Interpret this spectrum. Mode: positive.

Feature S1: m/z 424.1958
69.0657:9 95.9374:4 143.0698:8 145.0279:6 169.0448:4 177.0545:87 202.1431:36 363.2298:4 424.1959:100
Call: No confident match or formula. It comes off at 412 s.

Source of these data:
Sample origin: Solanum pseudoquina
Mass spectrometer: Q Exactive Plus
Preparation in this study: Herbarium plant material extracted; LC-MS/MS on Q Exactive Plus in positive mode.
Run details: material: herbarium plant specimen; method: positive mode, Q Exactive Plus
Data set: RFA Herbarium Solanum samples 2018
Keywords: Solanum, Herbarium
Accession: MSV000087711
